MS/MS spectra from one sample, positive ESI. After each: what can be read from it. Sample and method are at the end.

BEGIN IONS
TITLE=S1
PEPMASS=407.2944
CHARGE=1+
407.2938 100 C28H39O2+ precursor
69.0702 65 C5H9+
71.0858 56 C5H11+
389.2839 54 C28H37O+
81.0699 50 C6H9+
95.0854 49 C7H11+
235.1480 47 C18H19+
281.1534 41 C19H21O2+
379.2995 35 C27H39O+
83.0856 31 C6H11+
END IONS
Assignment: Best ion formula, uncertain: C28H39O2+. (p = 0.74). tR 6.6 min.

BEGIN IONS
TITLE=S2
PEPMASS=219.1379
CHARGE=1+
141.0697 100 C11H9+
183.1167 93 C14H15+
91.0542 81 C7H7+
219.1379 57 C14H19O2+ precursor
117.0698 54 C9H9+
105.0699 41 C8H9+
159.1168 34 C12H15+
119.0855 32 C9H11+
131.0854 31 C10H11+
157.1012 28 C12H13+
END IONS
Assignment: Ion formula C14H19O2+; adduct and structure open. (p = 1.00). tR 6.7 min.

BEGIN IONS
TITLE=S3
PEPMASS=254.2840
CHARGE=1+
254.2841 100 C17H36N+ precursor
69.0702 13 C5H9+
83.0856 12 C6H11+
97.1011 8 C7H13+
55.0547 8 C4H7+
57.0703 7 C4H9+
71.0858 3 C5H11+
85.1013 2 C6H13+
111.1166 2 C8H15+
81.0698 1 C6H9+
END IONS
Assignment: Ion formula C17H36N+; adduct and structure open. (p = 1.00). tR 6.7 min.

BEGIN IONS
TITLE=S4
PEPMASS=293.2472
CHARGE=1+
83.0856 100 C6H11+
155.0103 97
95.0855 83 C7H11+
81.0700 82 C6H9+
98.9841 60
67.0545 54 C5H7+
69.0702 38 C5H9+
109.1012 35 C8H13+
55.0547 35 C4H7+
97.1011 33 C7H13+
END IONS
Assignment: Ion formula C19H33O2+; adduct and structure open. (p = 1.00). tR 6.7 min.

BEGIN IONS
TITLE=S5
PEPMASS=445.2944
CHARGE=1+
69.0702 100 C5H9+
111.1168 65 C8H15+
179.1064 61 C11H15O2+
161.0957 42 C11H13O+
81.0701 36 C6H9+
133.1009 19 C10H13+
83.0855 19 C6H11+
55.0547 18 C4H7+
111.0801 18 C7H11O+
95.0855 17 C7H11+
END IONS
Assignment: Ion formula C27H41O5+; adduct and structure open. (p = 0.91). tR 6.7 min.

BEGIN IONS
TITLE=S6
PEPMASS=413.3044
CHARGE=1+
69.0702 100 C5H9+
95.0856 78 C7H11+
81.0699 64 C6H9+
395.2909 62
303.1951 58 C19H27O3+
413.3097 55 C27H41O3+ precursor
395.3389 46
369.3265 45
285.1850 42 C19H25O2+
107.0855 42 C8H11+
END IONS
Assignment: Ion formula C27H41O3+; adduct and structure open. (p = 1.00). tR 6.7 min.

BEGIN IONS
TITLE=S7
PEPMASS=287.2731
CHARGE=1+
287.2730 100 C21H35+ precursor
105.0698 65 C8H9+
147.1167 50 C11H15+
133.1011 46 C10H13+
119.0854 34 C9H11+
95.0855 31 C7H11+
161.1323 26 C12H17+
81.0700 25 C6H9+
91.0542 24 C7H7+
93.0699 19 C7H9+
END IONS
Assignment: Ion formula C21H35+; adduct and structure open. (p = 0.99). tR 6.7 min.

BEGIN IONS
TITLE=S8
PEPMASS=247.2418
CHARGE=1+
247.2420 100 C18H31+ precursor
121.1011 92
124.0868 80
135.1167 63 C10H15+
95.0855 58 C7H11+
81.0700 53 C6H9+
67.0546 39 C5H7+
93.0699 35 C7H9+
109.1011 32 C8H13+
107.0855 28 C8H11+
END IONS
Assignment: Ion formula C18H31+; adduct and structure open. (p = 1.00). tR 6.8 min.

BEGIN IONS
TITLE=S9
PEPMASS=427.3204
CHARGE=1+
69.0701 100 C5H9+
427.3201 76 C28H43O3+ precursor
409.3100 54 C28H41O2+
83.0856 32 C6H11+
81.0700 24 C6H9+
95.0855 22 C7H11+
57.0703 21 C4H9+
107.0853 19 C8H11+
191.1063 19 C12H15O2+
173.0963 18 C12H13O+
END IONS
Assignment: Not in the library, but it fragments like Ergosterol peroxide (CC(C)C(C)C=CC(C)C1CCC2C1(C)CCC1C23C=CC2(CC(O)CCC12C)OO3) offset by -2.0157 = -H2. Formula C28H42O3, [M+H]+. The link is tentative. tR 6.8 min.

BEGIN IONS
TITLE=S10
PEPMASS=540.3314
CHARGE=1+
355.3205 100 C22H43O3+
497.2632 17
57.0703 15 C4H9+
71.0858 14 C5H11+
95.0855 13 C7H11+
85.1012 9 C6H13+
81.0700 9 C6H9+
377.3049 8 C24H41O3+
109.1011 8 C8H13+
83.0857 7 C6H11+
END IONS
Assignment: Ion formula C25H51NO9P+; adduct and structure open. (p = 1.00). tR 6.8 min.

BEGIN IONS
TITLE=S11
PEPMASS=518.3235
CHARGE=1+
377.3047 100 C24H41O3+
346.3103 63 C23H40NO+
62.0604 20 C2H8NO+
81.0699 14 C6H9+
95.0854 12 C7H11+
135.1167 11 C10H15+
93.0698 11 C7H9+
121.1010 9
125.0834 9
303.2677 9 C21H35O+
END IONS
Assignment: LPE 21:3, C26H48NO7P, [M+H]+; lysophosphatidylethanolamine by its class-specific fragments. tR 6.8 min.

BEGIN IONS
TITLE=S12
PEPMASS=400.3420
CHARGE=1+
382.3312 100 C23H44NO3+
400.3423 59 C23H46NO4+ precursor
85.0284 20 C4H5O2+
104.0705 18 C4H10NO2+
86.0600 8 C4H8NO+
278.2840 6 C19H36N+
296.2945 6 C19H38NO+
57.0339 6 C3H5O+
69.0702 5 C5H9+
81.0699 4 C6H9+
END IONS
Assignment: Ion formula C23H46NO4+; adduct and structure open. (p = 0.99). tR 6.8 min.

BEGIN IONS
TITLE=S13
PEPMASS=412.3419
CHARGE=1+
394.3312 100 C24H44NO3+
412.3407 59 C24H46NO4+ precursor
104.0705 28 C4H10NO2+
57.0339 10 C3H5O+
86.0601 9 C4H8NO+
95.0854 8 C7H11+
81.0700 8 C6H9+
290.2840 8 C20H36N+
56.0499 7 C3H6N+
93.0698 6 C7H9+
END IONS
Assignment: Ion formula C24H46NO4+; adduct and structure open. (p = 0.98). tR 6.8 min.

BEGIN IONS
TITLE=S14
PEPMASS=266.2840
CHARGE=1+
266.2841 100 C18H36N+ precursor
95.0855 13 C7H11+
56.0500 11 C3H6N+
69.0702 10 C5H9+
67.0546 9 C5H7+
81.0700 9 C6H9+
83.0856 8 C6H11+
97.1012 7 C7H13+
55.0547 6 C4H7+
70.0654 5 C4H8N+
END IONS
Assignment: Ion formula C18H36N+; adduct and structure open. (p = 1.00). tR 6.8 min.

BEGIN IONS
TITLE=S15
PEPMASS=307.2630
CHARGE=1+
85.0648 100 C5H9O+
113.0596 52 C6H9O2+
95.0855 28 C7H11+
81.0700 22 C6H9+
57.0703 16 C4H9+
71.0858 16 C5H11+
155.0102 14
169.1585 13 C11H21O+
97.1011 13 C7H13+
83.0856 13 C6H11+
END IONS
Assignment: Ion formula C20H35O2+; adduct and structure open. (p = 0.99). tR 6.9 min.

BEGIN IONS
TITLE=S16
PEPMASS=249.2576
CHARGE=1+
81.0700 100 C6H9+
95.0854 93 C7H11+
109.1011 46 C8H13+
67.0545 33 C5H7+
123.1166 20 C9H15+
249.2575 18 C18H33+ precursor
69.0701 12 C5H9+
83.0856 10 C6H11+
137.1323 10 C10H17+
97.1011 9 C7H13+
END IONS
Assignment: Ion formula C18H33+; adduct and structure open. (p = 1.00). tR 6.9 min.

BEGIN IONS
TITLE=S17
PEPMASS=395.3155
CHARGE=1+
95.0855 100 C7H11+
303.2680 76 C21H35O+
81.0700 74 C6H9+
135.1167 66 C10H15+
93.0698 58 C7H9+
121.1011 45
107.0854 45 C8H11+
275.2732 43 C20H35+
109.1011 42 C8H13+
103.0389 42
END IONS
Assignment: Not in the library, but it fragments like MG 18:3 offset by +42.0470 = +C3H6. Ion C24H43O4+, neutral C24H42O4. The scaffold is a hypothesis. tR 7.0 min.

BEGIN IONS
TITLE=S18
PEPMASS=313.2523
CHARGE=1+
131.0854 100 C10H11+
313.2522 61 C22H33O+ precursor
117.0698 33 C9H9+
145.1010 31 C11H13+
211.1480 30 C16H19+
295.2417 25 C22H31+
129.0698 20 C10H9+
215.1793 20 C16H23+
169.1010 18 C13H13+
159.1167 17 C12H15+
END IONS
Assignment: Ion formula C22H33O+; adduct and structure open. (p = 0.99). tR 7.0 min.

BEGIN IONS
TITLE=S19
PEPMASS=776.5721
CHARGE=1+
89.0597 100 C4H9O2+
133.0858 46 C6H13O3+
57.0703 26 C4H9+
71.0858 24 C5H11+
85.1012 17 C6H13+
177.1121 15 C8H17O4+
87.0441 11 C4H7O2+
117.0910 9 C6H13O2+
73.0650 8 C4H9O+
END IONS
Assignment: C38H82NO14+; most likely C38H78O14 as [M+NH4]+. No structure assigned. (p = 0.93). tR 7.0 min.
Candidates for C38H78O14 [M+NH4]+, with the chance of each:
  0.47 CCCCCCCCCCCCOCCOCCOCCOCCOCCOCCOCCOCCOCCOCCOCCOCCOCCO
  0.53 not listed

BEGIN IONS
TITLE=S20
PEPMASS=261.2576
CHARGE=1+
135.1167 100 C10H15+
261.2576 88 C19H33+ precursor
121.1011 64
95.0855 51 C7H11+
93.0698 46 C7H9+
81.0700 43 C6H9+
149.1324 36 C11H17+
107.0854 36 C8H11+
109.1011 22 C8H13+
67.0546 21 C5H7+
END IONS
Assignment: Ion formula C19H33+; adduct and structure open. (p = 1.00). tR 7.0 min.

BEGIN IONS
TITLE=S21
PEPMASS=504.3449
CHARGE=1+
332.3308 100 C23H42N+
350.3416 45 C23H44NO+
95.0854 41 C7H11+
504.3441 36 C26H51NO6P+ precursor
81.0700 31 C6H9+
135.1166 28 C10H15+
62.0604 22 C2H8NO+
93.0699 19 C7H9+
67.0545 18 C5H7+
107.0854 18 C8H11+
END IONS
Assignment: Formula C26H50NO6P ([M+H]+), rings plus double bonds: 3. No structure assigned. tR 7.0 min.

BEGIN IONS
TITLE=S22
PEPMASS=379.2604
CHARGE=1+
155.0102 100 C3H8O5P+
98.9841 85 H4O4P+
57.0703 16 C4H9+
71.0858 15 C5H11+
57.0339 10 C3H5O+
85.1012 9 C6H13+
END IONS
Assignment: C19H40O5P+; most likely C19H39O5P as [M+H]+. No structure assigned. (p = 0.98). tR 7.0 min.

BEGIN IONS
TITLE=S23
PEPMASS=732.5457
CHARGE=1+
89.0597 100 C4H9O2+
133.0858 47 C6H13O3+
57.0703 29 C4H9+
71.0858 25 C5H11+
85.1012 18 C6H13+
177.1118 15 C8H17O4+
87.0440 10 C4H7O2+
73.0651 9 C4H9O+
117.0910 7 C6H13O2+
257.2479 5 C16H33O2+
END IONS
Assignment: C36H78NO13+; most likely C36H74O13 as [M+NH4]+. No structure assigned. (p = 0.91). tR 7.0 min.
Candidates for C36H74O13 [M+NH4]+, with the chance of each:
  0.46 CCCCCCCCCCCCOCCOCCOCCOCCOCCOCCOCCOCCOCCOCCOCCOCCO
  0.54 not listed

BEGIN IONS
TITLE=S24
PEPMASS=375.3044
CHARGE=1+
375.3041 100 C28H39+ precursor
157.1010 66 C12H13+
123.1166 43 C9H15+
81.0700 35 C6H9+
251.1792 33 C19H23+
95.0854 10 C7H11+
155.0853 8 C12H11+
159.1167 7 C12H15+
211.1478 7 C16H19+
252.1869 6
END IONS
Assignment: Best ion formula, uncertain: C28H39+. (p = 0.89). tR 7.0 min.

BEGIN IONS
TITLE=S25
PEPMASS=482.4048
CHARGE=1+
89.0597 100
133.0858 59
71.0858 42 C5H11+
57.0703 36 C4H9+
85.1012 27 C6H13+
283.1748 26 C12H27O7+
177.1120 18
465.3784 12 C25H53O7+
438.3666 6
END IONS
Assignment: C25H56NO7+; most likely C25H52O7 as [M+NH4]+. No structure assigned. (p = 0.92). tR 7.1 min.
Candidates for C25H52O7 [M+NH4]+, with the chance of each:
  0.30 CCCCCCCCCCCCCOCCOCCOCCOCCOCCOCCO
  0.10 CC(C)CCCCCCCCCCOCCOCCOCCOCCOCCOCCO
  0.60 not listed

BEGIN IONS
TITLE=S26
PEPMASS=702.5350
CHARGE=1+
89.0597 100 C4H9O2+
133.0858 58 C6H13O3+
71.0858 35 C5H11+
57.0703 34 C4H9+
85.1012 23 C6H13+
177.1120 15 C8H17O4+
87.0441 11 C4H7O2+
73.0651 7 C4H9O+
117.0909 7 C6H13O2+
99.1168 4 C7H15+
END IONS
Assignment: C35H76NO12+; most likely C35H72O12 as [M+NH4]+. No structure assigned. Class: Organooxygen compounds. (p = 0.96). tR 7.1 min.
Candidates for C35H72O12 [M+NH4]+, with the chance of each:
  0.30 CCCCCCCCCCCCCOCCOCCOCCOCCOCCOCCOCCOCCOCCOCCOCCO
  0.08 CC(C)CCCCCCCCCCOCCOCCOCCOCCOCCOCCOCCOCCOCCOCCOCCO
  0.62 not listed

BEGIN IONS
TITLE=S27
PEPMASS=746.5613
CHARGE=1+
89.0597 100 C4H9O2+
133.0858 58 C6H13O3+
71.0858 37 C5H11+
57.0703 36 C4H9+
85.1012 24 C6H13+
177.1120 18 C8H17O4+
87.0441 13 C4H7O2+
117.0909 10 C6H13O2+
73.0650 7 C4H9O+
99.1166 5 C7H15+
END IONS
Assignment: C37H80NO13+; most likely C37H76O13 as [M+NH4]+. No structure assigned. (p = 0.98). tR 7.1 min.
Candidates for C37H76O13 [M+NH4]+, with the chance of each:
  0.30 CCCCCCCCCCCCCOCCOCCOCCOCCOCCOCCOCCOCCOCCOCCOCCOCCO
  0.06 CC(C)CCCCCCCCCCOCCOCCOCCOCCOCCOCCOCCOCCOCCOCCOCCOCCO
  0.64 not listed

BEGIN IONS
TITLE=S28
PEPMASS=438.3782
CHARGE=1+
89.0597 100
133.0857 62
57.0703 47 C4H9+
71.0858 47 C5H11+
239.1487 41 C10H23O6+
85.1012 30 C6H13+
421.3517 17 C23H49O6+
177.1120 11
176.9922 6
151.0963 5 C6H15O4+
END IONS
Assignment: C23H52NO6+; most likely C23H48O6 as [M+NH4]+. No structure assigned. Class: Organooxygen compounds. (p = 0.99). tR 7.2 min.
Candidates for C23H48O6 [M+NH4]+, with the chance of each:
  0.30 2-[2-[2-[2-(2-tridecoxyethoxy)ethoxy]ethoxy]ethoxy]ethanol, CCCCCCCCCCCCCOCCOCCOCCOCCOCCO
  0.70 not listed

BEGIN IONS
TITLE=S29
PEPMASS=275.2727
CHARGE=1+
135.1166 100 C10H15+
275.2731 99 C20H35+ precursor
121.1010 74
107.0854 72 C8H11+
81.0700 63 C6H9+
95.0854 58 C7H11+
93.0698 54 C7H9+
149.1323 52 C11H17+
79.0543 25 C6H7+
67.0545 24 C5H7+
END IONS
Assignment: Ion formula C20H35+; adduct and structure open. (p = 1.00). tR 7.2 min.

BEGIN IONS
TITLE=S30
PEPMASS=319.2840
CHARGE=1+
89.0597 100
57.0703 33 C4H9+
71.0857 27 C5H11+
151.0963 23 C6H15O4+
85.1012 18 C6H13+
133.0857 15
107.0703 5 C4H11O3+
END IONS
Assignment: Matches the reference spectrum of Triethylene Glycol Monododecyl Ether. Formula C18H38O4, ion [M+H]+, structure C(CCCC)CCCCCCCOCCOCCOCCO. Chain, branch and double-bond positions are not determined. tR 7.2 min.

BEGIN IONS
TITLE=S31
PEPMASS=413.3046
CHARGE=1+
69.0701 100 C5H9+
111.1167 31 C8H15+
395.2938 17 C27H39O2+
413.3044 12 C27H41O3+ precursor
55.0547 10 C4H7+
81.0700 9 C6H9+
95.0854 9 C7H11+
145.1011 8 C11H13+
377.2837 8 C27H37O+
283.1693 8 C19H23O2+
END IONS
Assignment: Ion formula C27H41O3+; adduct and structure open. Class: Steroids and steroid derivatives. (p = 1.00). tR 7.2 min.

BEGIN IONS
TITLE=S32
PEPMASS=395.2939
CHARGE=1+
69.0701 100 C5H9+
395.2940 57 C27H39O2+ precursor
377.2820 37
349.2521 30 C25H33O+
111.1167 26 C8H15+
95.0854 25 C7H11+
267.1739 24 C19H23O+
81.0700 22 C6H9+
107.0854 17 C8H11+
173.0959 16 C12H13O+
END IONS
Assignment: Ion formula C27H39O2+; adduct and structure open. (p = 1.00). tR 7.2 min.

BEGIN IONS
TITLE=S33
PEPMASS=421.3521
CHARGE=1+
89.0597 100
133.0857 53
57.0703 42 C4H9+
71.0858 42 C5H11+
85.1012 26 C6H13+
239.1488 22 C10H23O6+
155.0101 12
177.1121 8
98.9840 6
END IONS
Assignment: C23H49O6+; most likely C23H48O6 as [M+H]+. No structure assigned. (p = 0.97). tR 7.2 min.
Candidates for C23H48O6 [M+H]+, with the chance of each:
  0.48 2-[2-[2-[2-(2-tridecoxyethoxy)ethoxy]ethoxy]ethoxy]ethanol, CCCCCCCCCCCCCOCCOCCOCCOCCOCCO
  0.52 not listed

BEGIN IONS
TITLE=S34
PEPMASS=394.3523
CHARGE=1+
89.0597 100
195.1225 87 C8H19O5+
133.0858 52
71.0858 52 C5H11+
57.0703 49 C4H9+
85.1012 35 C6H13+
377.3254 22 C21H45O5+
177.1119 12
107.0701 10 C4H11O3+
151.0963 9 C6H15O4+
END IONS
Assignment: C21H48NO5+; most likely C21H44O5 as [M+NH4]+. No structure assigned. (p = 0.99). tR 7.2 min.
Candidates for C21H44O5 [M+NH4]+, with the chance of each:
  0.30 2-[2-[2-(2-tridecoxyethoxy)ethoxy]ethoxy]ethanol, CCCCCCCCCCCCCOCCOCCOCCOCCO
  0.05 2-[2-[2-[2-(11-methyldodecoxy)ethoxy]ethoxy]ethoxy]ethanol, CC(C)CCCCCCCCCCOCCOCCOCCOCCO
  0.65 not listed

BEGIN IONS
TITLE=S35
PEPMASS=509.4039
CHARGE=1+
89.0597 100
133.0858 49
71.0858 32 C5H11+
57.0703 31 C4H9+
85.1012 22 C6H13+
177.1120 9
87.0440 4 C4H7O2+
END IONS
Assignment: C27H57O8+; most likely C27H56O8 as [M+H]+. No structure assigned. (p = 0.99). tR 7.2 min.
Candidates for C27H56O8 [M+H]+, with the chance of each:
  0.30 CCCCCCCCCCCCCOCCOCCOCCOCCOCCOCCOCCO
  0.10 CC(C)CCCCCCCCCCOCCOCCOCCOCCOCCOCCOCCO
  0.60 not listed

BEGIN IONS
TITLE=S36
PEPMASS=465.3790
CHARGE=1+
89.0597 100
133.0858 48
57.0703 34 C4H9+
71.0858 33 C5H11+
85.1012 21 C6H13+
177.1120 11
283.1748 9 C12H27O7+
END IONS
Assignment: C25H53O7+; most likely C25H52O7 as [M+H]+. No structure assigned. (p = 0.97). tR 7.2 min.
Candidates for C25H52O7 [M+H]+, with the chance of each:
  0.30 CCCCCCCCCCCCCOCCOCCOCCOCCOCCOCCO
  0.12 CC(C)CCCCCCCCCCOCCOCCOCCOCCOCCOCCO
  0.58 not listed

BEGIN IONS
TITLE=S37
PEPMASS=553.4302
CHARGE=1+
89.0597 100 C4H9O2+
133.0858 50 C6H13O3+
71.0858 35 C5H11+
57.0703 30 C4H9+
85.1012 22 C6H13+
177.1119 13 C8H17O4+
99.1168 5 C7H15+
87.0442 5 C4H7O2+
73.0651 4 C4H9O+
69.0702 4 C5H9+
END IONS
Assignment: Ion formula C29H61O9+; adduct and structure open. (p = 0.99). tR 7.2 min.

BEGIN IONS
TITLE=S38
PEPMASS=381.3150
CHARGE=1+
69.0701 100 C5H9+
381.3149 50 C27H41O+ precursor
111.1167 36 C8H15+
363.3045 30 C27H39+
251.1792 24 C19H23+
81.0699 14 C6H9+
269.1898 11 C19H25O+
211.1478 10 C16H19+
213.1636 10 C16H21+
253.1951 9 C19H25+
END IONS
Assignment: Ion formula C27H41O+; adduct and structure open. (p = 1.00). tR 7.3 min.

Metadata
Source given for the study: environmental samples
Acquired on: Q Exactive
Preparation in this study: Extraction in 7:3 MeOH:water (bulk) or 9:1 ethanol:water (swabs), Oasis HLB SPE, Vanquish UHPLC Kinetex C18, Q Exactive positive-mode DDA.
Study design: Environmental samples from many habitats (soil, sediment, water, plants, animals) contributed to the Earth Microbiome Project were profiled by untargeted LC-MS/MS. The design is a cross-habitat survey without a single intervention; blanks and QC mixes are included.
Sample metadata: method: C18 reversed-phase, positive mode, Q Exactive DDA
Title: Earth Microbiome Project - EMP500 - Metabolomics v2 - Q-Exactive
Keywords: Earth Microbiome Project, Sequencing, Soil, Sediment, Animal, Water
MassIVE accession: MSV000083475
